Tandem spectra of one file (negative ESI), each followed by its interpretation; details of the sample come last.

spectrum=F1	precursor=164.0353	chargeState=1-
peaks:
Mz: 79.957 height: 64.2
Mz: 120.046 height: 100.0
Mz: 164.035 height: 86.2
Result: Likely formula C8H7NO3 ([M-H]-, ion C8H6NO3-). (p = 0.94).
Annotated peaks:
  120.046 = C7H6NO- loss of CO2
  164.035 = precursor

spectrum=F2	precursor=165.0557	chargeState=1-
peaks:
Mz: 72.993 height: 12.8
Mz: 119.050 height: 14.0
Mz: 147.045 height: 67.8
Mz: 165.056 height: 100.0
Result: Composition C9H9O3-; not identified further. (p = 1.00).
Annotated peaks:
  72.993 = C2HO3- loss of C7H8
  119.050 = C8H7O- loss of CH2O2
  147.045 = C9H7O2- loss of H2O
  165.056 = precursor

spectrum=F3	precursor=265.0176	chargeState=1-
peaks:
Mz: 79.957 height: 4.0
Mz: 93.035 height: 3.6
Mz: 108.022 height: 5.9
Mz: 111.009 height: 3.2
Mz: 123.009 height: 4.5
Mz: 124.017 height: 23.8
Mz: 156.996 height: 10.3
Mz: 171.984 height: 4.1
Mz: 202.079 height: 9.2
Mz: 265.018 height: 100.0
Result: Likely formula C12H10O5S ([M-H]-, ion C12H9O5S-). (p = 1.00).
Annotated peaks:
  93.035 = C6H5O- loss of C6H4O4S
  108.022 = C6H4O2-•
  111.009 = C5H3O3- loss of C7H6O2S
  124.017 = C6H4O3-•
  156.996 = C6H5O3S- loss of C6H4O2
  171.984 = C6H4O4S-•
  265.018 = precursor
Possible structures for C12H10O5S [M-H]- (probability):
  4-(4-hydroxyphenyl)sulfonylbenzene-1,2-diol, O=S(=O)(c1ccc(O)cc1)c1ccc(O)c(O)c1 (in silico) 14%
  O=S(=O)(c1cccc(O)c1)c1ccc(O)c(O)c1 (in silico) 5%
  not listed 81%

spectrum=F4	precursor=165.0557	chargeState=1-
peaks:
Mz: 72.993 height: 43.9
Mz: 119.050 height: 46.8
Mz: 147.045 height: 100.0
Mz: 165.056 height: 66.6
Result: Composition C9H9O3-; not identified further. (p = 1.00).
Annotated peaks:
  72.993 = C2HO3- loss of C7H8
  119.050 = C8H7O- loss of CH2O2
  147.045 = C9H7O2- loss of H2O
  165.056 = precursor

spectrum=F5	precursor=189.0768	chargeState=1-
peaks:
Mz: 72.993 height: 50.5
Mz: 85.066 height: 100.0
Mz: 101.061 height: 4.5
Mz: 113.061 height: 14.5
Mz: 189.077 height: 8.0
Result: Likely formula C8H14O5 ([M-H]-, ion C8H13O5-). Class: Hydroxy acids and derivatives. (p = 0.97).
Annotated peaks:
  72.993 = C2HO3- loss of C6H12O2
  85.066 = C5H9O- loss of C3H4O4
  101.061 = C5H9O2- loss of C3H4O3
  113.061 = C6H9O2- loss of C2H4O3
  189.077 = precursor

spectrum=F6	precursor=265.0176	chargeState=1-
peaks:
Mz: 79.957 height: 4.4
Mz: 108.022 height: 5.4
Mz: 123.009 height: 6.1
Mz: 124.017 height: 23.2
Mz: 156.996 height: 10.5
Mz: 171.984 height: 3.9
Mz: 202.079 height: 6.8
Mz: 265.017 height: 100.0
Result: Likely formula C12H10O5S ([M-H]-, ion C12H9O5S-). (p = 1.00).
Annotated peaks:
  108.022 = C6H4O2-•
  124.017 = C6H4O3-•
  156.996 = C6H5O3S- loss of C6H4O2
  171.984 = C6H4O4S-•
  265.017 = precursor
Possible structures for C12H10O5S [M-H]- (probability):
  4-(4-hydroxyphenyl)sulfonylbenzene-1,2-diol, O=S(=O)(c1ccc(O)cc1)c1ccc(O)c(O)c1 (in silico) 14%
  O=S(=O)(c1cccc(O)c1)c1ccc(O)c(O)c1 (in silico) 5%
  not listed 81%

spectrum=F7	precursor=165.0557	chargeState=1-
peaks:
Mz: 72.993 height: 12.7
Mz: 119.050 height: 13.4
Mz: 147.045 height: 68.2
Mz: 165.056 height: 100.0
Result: Composition C9H9O3-; not identified further. (p = 1.00).
Annotated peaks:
  72.993 = C2HO3- loss of C7H8
  119.050 = C8H7O- loss of CH2O2
  147.045 = C9H7O2- loss of H2O
  165.056 = precursor

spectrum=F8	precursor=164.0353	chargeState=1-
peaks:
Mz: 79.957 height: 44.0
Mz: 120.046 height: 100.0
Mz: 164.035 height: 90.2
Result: Likely formula C8H7NO3 ([M-H]-, ion C8H6NO3-). (p = 0.94).
Annotated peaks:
  120.046 = C7H6NO- loss of CO2
  164.035 = precursor
